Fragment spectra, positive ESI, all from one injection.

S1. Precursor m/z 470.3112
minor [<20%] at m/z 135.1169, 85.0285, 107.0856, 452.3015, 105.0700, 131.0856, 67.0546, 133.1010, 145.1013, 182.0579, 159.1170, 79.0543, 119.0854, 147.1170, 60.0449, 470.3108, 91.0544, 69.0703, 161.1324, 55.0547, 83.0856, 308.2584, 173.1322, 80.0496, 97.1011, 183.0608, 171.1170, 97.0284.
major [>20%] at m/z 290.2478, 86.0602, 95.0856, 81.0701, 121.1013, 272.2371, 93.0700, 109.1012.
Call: Ion formula C25H44NO7+; adduct and structure open. Retention time: 301 s.
Peaks: m/z 55.0547 C4H7+; m/z 60.0449 C2H6NO+; m/z 67.0546 C5H7+; m/z 69.0703 C5H9+; m/z 79.0543 C6H7+; m/z 80.0496 C5H6N+; m/z 81.0701 C6H9+; m/z 83.0856 C6H11+; m/z 85.0285 C4H5O2+; m/z 86.0602 C4H8NO+; m/z 91.0544 C7H7+; m/z 93.0700 C7H9+; m/z 95.0856 C7H11+; m/z 97.0284 C5H5O2+; m/z 97.1011 C7H13+; m/z 105.0700 C8H9+; m/z 107.0856 C8H11+; m/z 109.1012 C8H13+; m/z 119.0854 C9H11+; m/z 121.1013 C9H13+; m/z 131.0856 C10H11+; m/z 133.1010 C10H13+; m/z 135.1169 C10H15+; m/z 145.1013 C11H13+; m/z 147.1170 C11H15+; m/z 159.1170 C12H15+; m/z 161.1324 C12H17+; m/z 171.1170 C13H15+; m/z 173.1322 C13H17+; m/z 182.0579 C9H10O4+•; m/z 272.2371 C19H30N+ (C6H14O7 lost); m/z 290.2478 C19H32NO+ (C6H12O6 lost); m/z 308.2584 C19H34NO2+ (C6H10O5 lost); m/z 452.3015 C25H42NO6+ (H2O lost); m/z 470.3108 precursor

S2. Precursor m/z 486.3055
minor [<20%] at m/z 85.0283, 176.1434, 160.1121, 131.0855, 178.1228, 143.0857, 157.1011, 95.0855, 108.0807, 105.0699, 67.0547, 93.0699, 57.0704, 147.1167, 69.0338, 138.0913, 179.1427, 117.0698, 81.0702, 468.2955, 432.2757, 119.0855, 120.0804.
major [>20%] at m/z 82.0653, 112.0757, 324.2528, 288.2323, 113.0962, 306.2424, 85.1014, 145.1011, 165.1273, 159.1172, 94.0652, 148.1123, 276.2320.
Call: Ion formula probably C25H44NO8+. Retention time: 261 s.
Peaks: m/z 57.0704 C4H9+; m/z 67.0547 C5H7+; m/z 69.0338 C4H5O+; m/z 81.0702 C6H9+; m/z 82.0653 C5H8N+; m/z 85.0283 C4H5O2+; m/z 85.1014 C6H13+; m/z 93.0699 C7H9+; m/z 94.0652 C6H8N+; m/z 95.0855 C7H11+; m/z 105.0699 C8H9+; m/z 108.0807 C7H10N+; m/z 112.0757 C6H10NO+; m/z 113.0962 C7H13O+; m/z 117.0698 C9H9+; m/z 119.0855 C9H11+; m/z 120.0804 C8H10N+; m/z 131.0855 C10H11+; m/z 138.0913 C8H12NO+; m/z 143.0857 C11H11+; m/z 145.1011 C11H13+; m/z 147.1167 C11H15+; m/z 148.1123 C10H14N+; m/z 157.1011 C12H13+; m/z 159.1172 C12H15+; m/z 160.1121 C11H14N+; m/z 165.1273 C11H17O+; m/z 176.1434 C12H18N+; m/z 178.1228 C11H16NO+; m/z 179.1427 C12H19O+; m/z 276.2320 C18H30NO+; m/z 288.2323 C19H30NO+ (C6H14O7 lost); m/z 306.2424 C19H32NO2+ (C6H12O6 lost); m/z 324.2528 C19H34NO3+ (C6H10O5 lost); m/z 468.2955 C25H42NO7+ (H2O lost)

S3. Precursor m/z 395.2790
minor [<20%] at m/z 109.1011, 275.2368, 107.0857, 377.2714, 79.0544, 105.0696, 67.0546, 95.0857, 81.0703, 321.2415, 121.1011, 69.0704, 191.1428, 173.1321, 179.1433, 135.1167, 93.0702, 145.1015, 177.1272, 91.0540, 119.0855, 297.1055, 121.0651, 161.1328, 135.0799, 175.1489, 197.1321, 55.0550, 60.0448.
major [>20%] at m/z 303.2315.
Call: Ion formula C23H39O5+; adduct and structure open. Retention time: 299 s.
Peaks: m/z 67.0546 C5H7+; m/z 69.0704 C5H9+; m/z 79.0544 C6H7+; m/z 81.0703 C6H9+; m/z 91.0540 C7H7+; m/z 93.0702 C7H9+; m/z 95.0857 C7H11+; m/z 105.0696 C8H9+; m/z 107.0857 C8H11+; m/z 109.1011 C8H13+; m/z 119.0855 C9H11+; m/z 121.0651 C8H9O+; m/z 121.1011 C9H13+; m/z 135.0799 C9H11O+; m/z 135.1167 C10H15+; m/z 145.1015 C11H13+; m/z 161.1328 C12H17+; m/z 173.1321 C13H17+; m/z 175.1489 C13H19+; m/z 177.1272 C12H17O+; m/z 179.1433 C12H19O+; m/z 191.1428 C13H19O+; m/z 197.1321 C15H17+ (C8H22O5 lost); m/z 275.2368 C19H31O+ (C4H8O4 lost); m/z 303.2315 C20H31O2+ (C3H8O3 lost); m/z 321.2415 C20H33O3+ (C3H6O2 lost)

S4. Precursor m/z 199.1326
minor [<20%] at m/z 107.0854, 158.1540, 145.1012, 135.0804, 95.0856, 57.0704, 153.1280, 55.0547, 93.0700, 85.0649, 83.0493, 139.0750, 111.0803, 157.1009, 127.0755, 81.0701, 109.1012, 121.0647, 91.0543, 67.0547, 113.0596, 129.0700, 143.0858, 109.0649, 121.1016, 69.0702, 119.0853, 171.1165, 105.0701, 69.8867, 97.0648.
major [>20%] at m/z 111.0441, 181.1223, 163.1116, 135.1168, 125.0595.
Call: Ion formula C11H19O3+; adduct and structure open. Retention time: 277 s.
Peaks: m/z 55.0547 C4H7+ (C7H12O3 lost); m/z 57.0704 C4H9+ (C7H10O3 lost); m/z 83.0493 C5H7O+ (C6H12O2 lost); m/z 85.0649 C5H9O+ (C6H10O2 lost); m/z 93.0700 C7H9+ (C4H10O3 lost); m/z 95.0856 C7H11+ (C4H8O3 lost); m/z 107.0854 C8H11+ (C3H8O3 lost); m/z 111.0441 C6H7O2+ (C5H12O lost); m/z 111.0803 C7H11O+ (C4H8O2 lost); m/z 125.0595 C7H9O2+ (C4H10O lost); m/z 135.0804 C9H11O+ (C2H8O2 lost); m/z 135.1168 C10H15+ (CH2O2 + H2O lost); m/z 139.0750 C8H11O2+ (C3H8O lost); m/z 145.1012 C11H13+ (3 H2O lost); m/z 153.1280 C10H17O+ (CH2O2 lost); m/z 163.1116 C11H15O+ (2 H2O lost); m/z 181.1223 C11H17O2+ (H2O lost)

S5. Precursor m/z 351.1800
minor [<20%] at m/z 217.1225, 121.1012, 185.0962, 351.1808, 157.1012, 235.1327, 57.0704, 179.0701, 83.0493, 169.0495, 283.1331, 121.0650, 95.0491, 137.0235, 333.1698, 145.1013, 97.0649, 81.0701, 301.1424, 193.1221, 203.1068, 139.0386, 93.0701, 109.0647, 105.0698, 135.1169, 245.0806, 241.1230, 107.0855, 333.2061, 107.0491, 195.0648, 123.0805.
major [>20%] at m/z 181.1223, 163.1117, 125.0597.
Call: Ion formula probably C19H27O6+. Retention time: 247 s.
Candidates for C19H26O6 [M+H]+, with the chance of each: CC(=CC=C(O)C(=O)O)C(=O)CCC1C(=O)CCC2(C)C(O)CCC12, p=24%; other, p=76%
Peaks: m/z 57.0704 C4H9+; m/z 121.1012 C9H13+; m/z 125.0597 C7H9O2+; m/z 157.1012 C12H13+ (C7H14O6 lost); m/z 163.1117 C11H15O+ (C8H12O5 lost); m/z 181.1223 C11H17O2+ (C8H10O4 lost); m/z 185.0962 C13H13O+ (C6H14O5 lost); m/z 217.1225 C14H17O2+ (C5H10O4 lost); m/z 235.1327 C14H19O3+ (C5H8O3 lost); m/z 351.1808 precursor

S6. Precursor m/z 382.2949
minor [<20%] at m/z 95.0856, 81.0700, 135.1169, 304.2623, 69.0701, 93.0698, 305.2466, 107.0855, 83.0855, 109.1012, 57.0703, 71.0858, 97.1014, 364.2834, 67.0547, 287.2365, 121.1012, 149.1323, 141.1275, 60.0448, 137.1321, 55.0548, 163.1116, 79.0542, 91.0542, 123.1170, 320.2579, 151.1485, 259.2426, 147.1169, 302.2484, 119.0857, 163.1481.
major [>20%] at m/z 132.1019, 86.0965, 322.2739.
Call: Ion formula C22H40NO4+; adduct and structure open. Retention time: 299 s.
Peaks: m/z 57.0703 C4H9+; m/z 60.0448 C2H6NO+; m/z 67.0547 C5H7+; m/z 69.0701 C5H9+; m/z 71.0858 C5H11+; m/z 81.0700 C6H9+; m/z 83.0855 C6H11+; m/z 86.0965 C5H12N+; m/z 93.0698 C7H9+; m/z 95.0856 C7H11+; m/z 97.1014 C7H13+; m/z 107.0855 C8H11+; m/z 109.1012 C8H13+; m/z 121.1012 C9H13+; m/z 132.1019 C6H14NO2+; m/z 135.1169 C10H15+; m/z 137.1321 C10H17+; m/z 141.1275 C9H17O+; m/z 149.1323 C11H17+; m/z 287.2365 C20H31O+ (C2H9NO3 lost); m/z 305.2466 C20H33O2+ (C2H7NO2 lost); m/z 322.2739 C20H36NO2+ (C2H4O2 lost); m/z 364.2834 C22H38NO3+ (H2O lost)

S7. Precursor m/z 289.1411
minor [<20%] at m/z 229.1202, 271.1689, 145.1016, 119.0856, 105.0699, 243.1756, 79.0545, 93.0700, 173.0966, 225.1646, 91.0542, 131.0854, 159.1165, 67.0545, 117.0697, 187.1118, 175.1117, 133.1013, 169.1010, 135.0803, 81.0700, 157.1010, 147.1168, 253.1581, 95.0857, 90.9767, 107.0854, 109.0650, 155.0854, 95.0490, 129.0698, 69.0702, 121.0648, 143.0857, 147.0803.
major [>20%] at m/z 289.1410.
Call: Likely formula C15H22O4 ([M+Na]+, ion C15H22NaO4+). Retention time: 252 s.
Peaks: m/z 67.0545 C5H7+; m/z 69.0702 C5H9+; m/z 79.0545 C6H7+; m/z 81.0700 C6H9+; m/z 91.0542 C7H7+ (C8H15NaO4 lost); m/z 93.0700 C7H9+ (C8H13NaO4 lost); m/z 95.0490 C6H7O+ (C9H15NaO3 lost); m/z 95.0857 C7H11+ (C8H11NaO4 lost); m/z 105.0699 C8H9+ (C7H13NaO4 lost); m/z 107.0854 C8H11+ (C7H11NaO4 lost); m/z 109.0650 C7H9O+ (C8H13NaO3 lost); m/z 117.0697 C9H9+ (C6H13NaO4 lost); m/z 119.0856 C9H11+ (C6H11NaO4 lost); m/z 121.0648 C8H9O+ (C7H13NaO3 lost); m/z 129.0698 C10H9+ (C5H13NaO4 lost); m/z 131.0854 C10H11+ (C5H11NaO4 lost); m/z 133.1013 C10H13+ (C5H9NaO4 lost); m/z 135.0803 C9H11O+ (C6H11NaO3 lost); m/z 143.0857 C11H11+ (C4H11NaO4 lost); m/z 145.1016 C11H13+ (C4H9NaO4 lost); m/z 147.0803 C10H11O+ (C5H11NaO3 lost); m/z 147.1168 C11H15+ (C4H7NaO4 lost); m/z 155.0854 C12H11+ (C3H11NaO4 lost); m/z 157.1010 C12H13+ (C3H9NaO4 lost); m/z 159.1165 C12H15+ (C3H7NaO4 lost); m/z 169.1010 C13H13+ (C2H9NaO4 lost); m/z 173.0966 C12H13O+ (C3H9NaO3 lost); m/z 175.1117 C12H15O+ (C3H7NaO3 lost); m/z 187.1118 C13H15O+ (C2H7NaO3 lost); m/z 229.1202 C13H18NaO2+ (C2H4O2 lost); m/z 289.1410 precursor

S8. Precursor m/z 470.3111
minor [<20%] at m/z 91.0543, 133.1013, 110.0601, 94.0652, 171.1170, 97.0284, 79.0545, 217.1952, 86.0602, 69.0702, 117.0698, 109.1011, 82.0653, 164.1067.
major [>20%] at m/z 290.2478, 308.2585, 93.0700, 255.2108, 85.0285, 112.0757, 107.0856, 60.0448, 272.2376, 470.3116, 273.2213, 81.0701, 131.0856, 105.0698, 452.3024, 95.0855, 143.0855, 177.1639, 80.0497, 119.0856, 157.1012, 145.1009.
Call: Ion formula C25H44NO7+; adduct and structure open. Retention time: 272 s.
Peaks: m/z 60.0448 C2H6NO+; m/z 69.0702 C5H9+; m/z 79.0545 C6H7+; m/z 80.0497 C5H6N+; m/z 81.0701 C6H9+; m/z 82.0653 C5H8N+; m/z 85.0285 C4H5O2+; m/z 86.0602 C4H8NO+; m/z 91.0543 C7H7+; m/z 93.0700 C7H9+; m/z 94.0652 C6H8N+; m/z 95.0855 C7H11+; m/z 97.0284 C5H5O2+; m/z 105.0698 C8H9+; m/z 107.0856 C8H11+; m/z 109.1011 C8H13+; m/z 110.0601 C6H8NO+; m/z 112.0757 C6H10NO+; m/z 117.0698 C9H9+; m/z 119.0856 C9H11+; m/z 131.0856 C10H11+; m/z 133.1013 C10H13+; m/z 143.0855 C11H11+; m/z 145.1009 C11H13+; m/z 157.1012 C12H13+; m/z 164.1067 C10H14NO+; m/z 171.1170 C13H15+; m/z 177.1639 C13H21+; m/z 217.1952 C16H25+; m/z 255.2108 C19H27+; m/z 272.2376 C19H30N+ (C6H14O7 lost); m/z 273.2213 C19H29O+ (C6H15NO6 lost); m/z 290.2478 C19H32NO+ (C6H12O6 lost); m/z 308.2585 C19H34NO2+ (C6H10O5 lost); m/z 470.3116 precursor

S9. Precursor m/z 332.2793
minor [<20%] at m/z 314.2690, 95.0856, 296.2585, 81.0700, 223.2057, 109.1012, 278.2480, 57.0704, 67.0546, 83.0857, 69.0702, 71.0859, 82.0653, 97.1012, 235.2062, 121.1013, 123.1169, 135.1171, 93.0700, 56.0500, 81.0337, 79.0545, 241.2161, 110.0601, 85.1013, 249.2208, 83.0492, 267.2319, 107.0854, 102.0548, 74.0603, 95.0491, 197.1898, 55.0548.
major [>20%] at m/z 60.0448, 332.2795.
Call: Likely formula C18H37NO4 ([M+H]+, ion C18H38NO4+). Retention time: 302 s.
Candidates for C18H37NO4 [M+H]+, with the chance of each: OCC(O)CCCCCCCCCCC1CCC(O)C(CO)N1, p=14%; other, p=86%
Peaks: m/z 57.0704 C4H9+; m/z 60.0448 C2H6NO+; m/z 81.0700 C6H9+; m/z 95.0856 C7H11+; m/z 109.1012 C8H13+; m/z 223.2057 C15H27O+ (C3H11NO3 lost); m/z 278.2480 C18H32NO+ (3 H2O lost); m/z 296.2585 C18H34NO2+ (2 H2O lost); m/z 314.2690 C18H36NO3+ (H2O lost); m/z 332.2795 precursor

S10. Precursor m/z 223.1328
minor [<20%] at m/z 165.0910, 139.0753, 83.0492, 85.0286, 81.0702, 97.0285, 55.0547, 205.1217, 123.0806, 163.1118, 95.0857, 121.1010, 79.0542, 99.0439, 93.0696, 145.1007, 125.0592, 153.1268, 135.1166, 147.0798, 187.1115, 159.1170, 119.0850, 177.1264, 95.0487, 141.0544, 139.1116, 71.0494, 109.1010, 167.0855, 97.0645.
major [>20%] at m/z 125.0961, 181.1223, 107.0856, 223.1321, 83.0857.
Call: Ion formula C13H19O3+; adduct and structure open. Retention time: 273 s.
Peaks: m/z 55.0547 C4H7+ (C9H12O3 lost); m/z 81.0702 C6H9+ (C7H10O3 lost); m/z 83.0492 C5H7O+ (C8H12O2 lost); m/z 83.0857 C6H11+ (C7H8O3 lost); m/z 85.0286 C4H5O2+ (C9H14O lost); m/z 95.0857 C7H11+ (C6H8O3 lost); m/z 97.0285 C5H5O2+ (C8H14O lost); m/z 107.0856 C8H11+ (C5H8O3 lost); m/z 121.1010 C9H13+ (C4H6O3 lost); m/z 123.0806 C8H11O+ (C5H8O2 lost); m/z 125.0961 C8H13O+ (C5H6O2 lost); m/z 139.0753 C8H11O2+ (C5H8O lost); m/z 163.1118 C11H15O+ (C2H4O2 lost); m/z 165.0910 C10H13O2+ (C3H6O lost); m/z 181.1223 C11H17O2+ (C2H2O lost); m/z 205.1217 C13H17O2+ (H2O lost); m/z 223.1321 precursor

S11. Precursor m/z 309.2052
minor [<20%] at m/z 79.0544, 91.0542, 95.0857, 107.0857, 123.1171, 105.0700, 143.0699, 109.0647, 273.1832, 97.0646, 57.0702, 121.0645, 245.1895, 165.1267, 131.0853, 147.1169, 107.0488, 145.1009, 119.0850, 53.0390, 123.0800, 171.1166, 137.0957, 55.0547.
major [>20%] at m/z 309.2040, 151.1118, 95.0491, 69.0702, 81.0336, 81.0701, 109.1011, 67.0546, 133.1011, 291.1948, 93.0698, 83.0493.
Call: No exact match. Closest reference: FA 18:3;O ([M+H]+ 295.2268), shifted by +13.9793 (+O -H2). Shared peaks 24, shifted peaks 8. So [M+H]+ of C18H28O4. Likely change: CH2 oxidized to a carbonyl. The formula is firmer than the structure. Retention time: 300 s.
Peaks: m/z 55.0547 C4H7+; m/z 57.0702 C4H9+; m/z 67.0546 C5H7+; m/z 69.0702 C5H9+; m/z 79.0544 C6H7+; m/z 81.0336 C5H5O+; m/z 81.0701 C6H9+; m/z 83.0493 C5H7O+; m/z 91.0542 C7H7+; m/z 93.0698 C7H9+; m/z 95.0491 C6H7O+; m/z 95.0857 C7H11+; m/z 97.0646 C6H9O+; m/z 105.0700 C8H9+; m/z 107.0488 C7H7O+; m/z 107.0857 C8H11+; m/z 109.0647 C7H9O+; m/z 109.1011 C8H13+; m/z 119.0850 C9H11+ (C9H18O4 lost); m/z 121.0645 C8H9O+ (C10H20O3 lost); m/z 123.0800 C8H11O+ (C10H18O3 lost); m/z 123.1171 C9H15+ (C9H14O4 lost); m/z 131.0853 C10H11+ (C8H18O4 lost); m/z 133.1011 C10H13+ (C8H16O4 lost); m/z 137.0957 C9H13O+ (C9H16O3 lost); m/z 147.1169 C11H15+ (C7H14O4 lost); m/z 151.1118 C10H15O+ (C8H14O3 lost); m/z 165.1267 C11H17O+ (C7H12O3 lost); m/z 291.1948 C18H27O3+ (H2O lost); m/z 309.2040 precursor

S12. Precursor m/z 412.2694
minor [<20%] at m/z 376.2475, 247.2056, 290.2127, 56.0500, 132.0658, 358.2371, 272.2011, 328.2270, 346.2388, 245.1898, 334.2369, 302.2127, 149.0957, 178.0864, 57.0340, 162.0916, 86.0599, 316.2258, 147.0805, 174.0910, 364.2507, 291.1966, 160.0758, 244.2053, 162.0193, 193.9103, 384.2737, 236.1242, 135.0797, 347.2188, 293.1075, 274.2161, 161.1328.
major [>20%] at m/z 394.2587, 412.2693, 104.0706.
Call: Likely formula C22H37NO6 ([M+H]+, ion C22H38NO6+). Retention time: 275 s.
Peaks: m/z 56.0500 C3H6N+; m/z 104.0706 C4H10NO2+; m/z 132.0658 C5H10NO3+; m/z 247.2056 C17H27O+ (C5H11NO5 lost); m/z 328.2270 C21H30NO2+ (CH8O4 lost); m/z 358.2371 C22H32NO3+ (3 H2O lost); m/z 376.2475 C22H34NO4+ (2 H2O lost); m/z 394.2587 C22H36NO5+ (H2O lost); m/z 412.2693 precursor

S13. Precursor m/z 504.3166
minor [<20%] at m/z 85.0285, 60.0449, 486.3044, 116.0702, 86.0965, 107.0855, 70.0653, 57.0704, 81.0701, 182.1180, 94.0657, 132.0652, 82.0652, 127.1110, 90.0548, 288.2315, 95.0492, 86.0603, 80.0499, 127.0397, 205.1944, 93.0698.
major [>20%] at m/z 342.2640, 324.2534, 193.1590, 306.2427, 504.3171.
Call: Ion formula C25H46NO9+; adduct and structure open. Retention time: 267 s.
Peaks: m/z 57.0704 C4H9+; m/z 60.0449 C2H6NO+; m/z 70.0653 C4H8N+; m/z 80.0499 C5H6N+; m/z 81.0701 C6H9+; m/z 82.0652 C5H8N+; m/z 85.0285 C4H5O2+; m/z 86.0603 C4H8NO+; m/z 86.0965 C5H12N+; m/z 90.0548 C3H8NO2+; m/z 93.0698 C7H9+; m/z 94.0657 C6H8N+; m/z 95.0492 C6H7O+; m/z 107.0855 C8H11+; m/z 116.0702 C5H10NO2+; m/z 127.0397 C6H7O3+; m/z 127.1110 C8H15O+; m/z 132.0652 C5H10NO3+; m/z 182.1180 C10H16NO2+; m/z 193.1590 C13H21O+; m/z 205.1944 C15H25+; m/z 306.2427 C19H32NO2+ (C6H14O7 lost); m/z 324.2534 C19H34NO3+ (C6H12O6 lost); m/z 342.2640 C19H36NO4+ (C6H10O5 lost); m/z 504.3171 precursor

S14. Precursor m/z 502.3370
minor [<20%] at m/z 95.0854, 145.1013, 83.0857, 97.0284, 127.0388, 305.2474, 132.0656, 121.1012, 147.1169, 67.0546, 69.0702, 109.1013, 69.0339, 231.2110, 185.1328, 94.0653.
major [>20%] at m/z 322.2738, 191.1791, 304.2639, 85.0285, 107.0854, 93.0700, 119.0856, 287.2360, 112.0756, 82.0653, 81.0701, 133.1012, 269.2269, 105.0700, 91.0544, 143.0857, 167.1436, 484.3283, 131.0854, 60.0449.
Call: Ion formula C26H48NO8+; adduct and structure open. Retention time: 282 s.
Peaks: m/z 60.0449 C2H6NO+; m/z 67.0546 C5H7+; m/z 69.0339 C4H5O+; m/z 69.0702 C5H9+; m/z 81.0701 C6H9+; m/z 82.0653 C5H8N+; m/z 83.0857 C6H11+; m/z 85.0285 C4H5O2+; m/z 91.0544 C7H7+; m/z 93.0700 C7H9+; m/z 94.0653 C6H8N+; m/z 95.0854 C7H11+; m/z 97.0284 C5H5O2+; m/z 105.0700 C8H9+; m/z 107.0854 C8H11+; m/z 109.1013 C8H13+; m/z 112.0756 C6H10NO+; m/z 119.0856 C9H11+; m/z 121.1012 C9H13+; m/z 127.0388 C6H7O3+; m/z 131.0854 C10H11+; m/z 132.0656 C5H10NO3+; m/z 133.1012 C10H13+; m/z 143.0857 C11H11+; m/z 145.1013 C11H13+; m/z 147.1169 C11H15+; m/z 167.1436 C11H19O+; m/z 185.1328 C14H17+; m/z 191.1791 C14H23+; m/z 231.2110 C17H27+; m/z 269.2269 C20H29+; m/z 304.2639 C20H34NO+ (C6H14O7 lost); m/z 305.2474 C20H33O2+ (C6H15NO6 lost); m/z 322.2738 C20H36NO2+ (C6H12O6 lost)

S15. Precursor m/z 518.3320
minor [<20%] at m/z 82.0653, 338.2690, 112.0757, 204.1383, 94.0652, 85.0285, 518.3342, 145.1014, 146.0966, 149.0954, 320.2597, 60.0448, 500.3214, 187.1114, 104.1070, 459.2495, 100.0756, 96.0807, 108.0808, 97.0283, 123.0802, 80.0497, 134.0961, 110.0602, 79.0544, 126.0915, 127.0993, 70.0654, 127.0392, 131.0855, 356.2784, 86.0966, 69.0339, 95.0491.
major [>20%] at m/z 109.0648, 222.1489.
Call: Best formula C26H47NO9 as [M+H]+; not identified further. Retention time: 298 s.
Peaks: m/z 60.0448 C2H6NO+; m/z 82.0653 C5H8N+; m/z 85.0285 C4H5O2+; m/z 94.0652 C6H8N+; m/z 96.0807 C6H10N+; m/z 97.0283 C5H5O2+; m/z 100.0756 C5H10NO+; m/z 104.1070 C5H14NO+; m/z 108.0808 C7H10N+; m/z 109.0648 C7H9O+; m/z 112.0757 C6H10NO+; m/z 123.0802 C8H11O+; m/z 145.1014 C11H13+; m/z 146.0966 C10H12N+; m/z 149.0954 C10H13O+; m/z 187.1114 C13H15O+; m/z 204.1383 C13H18NO+; m/z 222.1489 C13H20NO2+; m/z 338.2690 C20H36NO3+ (C6H12O6 lost); m/z 500.3214 C26H46NO8+ (H2O lost); m/z 518.3342 precursor

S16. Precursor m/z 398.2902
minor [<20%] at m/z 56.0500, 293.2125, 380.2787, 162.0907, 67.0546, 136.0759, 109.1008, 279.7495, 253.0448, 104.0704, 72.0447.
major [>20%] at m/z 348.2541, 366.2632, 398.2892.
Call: Likely formula C22H39NO5 ([M+H]+, ion C22H40NO5+). Retention time: 303 s.
Peaks: m/z 56.0500 C3H6N+; m/z 67.0546 C5H7+; m/z 72.0447 C3H6NO+; m/z 104.0704 C4H10NO2+; m/z 109.1008 C8H13+; m/z 136.0759 C8H10NO+; m/z 162.0907 C10H12NO+; m/z 348.2541 C21H34NO3+ (CH6O2 lost); m/z 366.2632 C21H36NO4+ (CH4O lost); m/z 380.2787 C22H38NO4+ (H2O lost); m/z 398.2892 precursor

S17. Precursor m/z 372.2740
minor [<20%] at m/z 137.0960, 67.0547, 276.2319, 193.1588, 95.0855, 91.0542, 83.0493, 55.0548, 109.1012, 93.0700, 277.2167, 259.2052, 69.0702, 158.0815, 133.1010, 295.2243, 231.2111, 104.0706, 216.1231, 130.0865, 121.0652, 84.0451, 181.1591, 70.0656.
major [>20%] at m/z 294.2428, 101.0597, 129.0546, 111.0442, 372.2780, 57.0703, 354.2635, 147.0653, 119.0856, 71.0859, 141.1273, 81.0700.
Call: Likely formula C20H37NO5 ([M+H]+, ion C20H38NO5+). Retention time: 266 s.
Peaks: m/z 55.0548 C4H7+; m/z 57.0703 C4H9+; m/z 67.0547 C5H7+; m/z 69.0702 C5H9+; m/z 70.0656 C4H8N+; m/z 71.0859 C5H11+; m/z 81.0700 C6H9+; m/z 83.0493 C5H7O+; m/z 84.0451 C4H6NO+; m/z 91.0542 C7H7+; m/z 93.0700 C7H9+; m/z 95.0855 C7H11+; m/z 101.0597 C5H9O2+; m/z 104.0706 C4H10NO2+; m/z 109.1012 C8H13+; m/z 111.0442 C6H7O2+; m/z 119.0856 C9H11+; m/z 121.0652 C8H9O+; m/z 129.0546 C6H9O3+; m/z 130.0865 C6H12NO2+; m/z 133.1010 C10H13+; m/z 137.0960 C9H13O+; m/z 141.1273 C9H17O+; m/z 147.0653 C6H11O4+; m/z 158.0815 C7H12NO3+; m/z 181.1591 C12H21O+ (C8H17NO4 lost); m/z 193.1588 C13H21O+ (C7H17NO4 lost); m/z 216.1231 C10H18NO4+ (C10H20O lost); m/z 231.2111 C17H27+ (C3H11NO5 lost); m/z 259.2052 C18H27O+ (C2H11NO4 lost); m/z 276.2319 C18H30NO+ (C2H8O4 lost); m/z 277.2167 C18H29O2+ (C2H9NO3 lost); m/z 294.2428 C18H32NO2+ (C2H6O3 lost); m/z 354.2635 C20H36NO4+ (H2O lost); m/z 372.2780 precursor

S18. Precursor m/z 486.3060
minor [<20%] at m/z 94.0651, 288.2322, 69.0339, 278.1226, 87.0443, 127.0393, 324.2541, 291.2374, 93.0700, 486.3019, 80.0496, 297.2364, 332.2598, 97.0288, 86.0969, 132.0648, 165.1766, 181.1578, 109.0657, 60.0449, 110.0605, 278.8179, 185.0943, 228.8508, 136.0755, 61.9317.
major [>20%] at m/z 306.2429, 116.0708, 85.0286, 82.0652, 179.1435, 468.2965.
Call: Likely formula C25H43NO8 ([M+H]+, ion C25H44NO8+). Retention time: 284 s.
Peaks: m/z 60.0449 C2H6NO+; m/z 69.0339 C4H5O+; m/z 80.0496 C5H6N+; m/z 82.0652 C5H8N+; m/z 85.0286 C4H5O2+; m/z 86.0969 C5H12N+; m/z 87.0443 C4H7O2+; m/z 93.0700 C7H9+; m/z 94.0651 C6H8N+; m/z 97.0288 C5H5O2+; m/z 109.0657 C7H9O+; m/z 110.0605 C6H8NO+; m/z 116.0708 C5H10NO2+; m/z 127.0393 C6H7O3+; m/z 132.0648 C5H10NO3+; m/z 136.0755 C8H10NO+; m/z 179.1435 C12H19O+; m/z 181.1578 C12H21O+; m/z 278.1226 C11H20NO7+; m/z 288.2322 C19H30NO+ (C6H14O7 lost); m/z 306.2429 C19H32NO2+ (C6H12O6 lost); m/z 324.2541 C19H34NO3+ (C6H10O5 lost); m/z 468.2965 C25H42NO7+ (H2O lost); m/z 486.3019 precursor

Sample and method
Source given for the study: environmental samples
Instrument: Q Exactive
Method: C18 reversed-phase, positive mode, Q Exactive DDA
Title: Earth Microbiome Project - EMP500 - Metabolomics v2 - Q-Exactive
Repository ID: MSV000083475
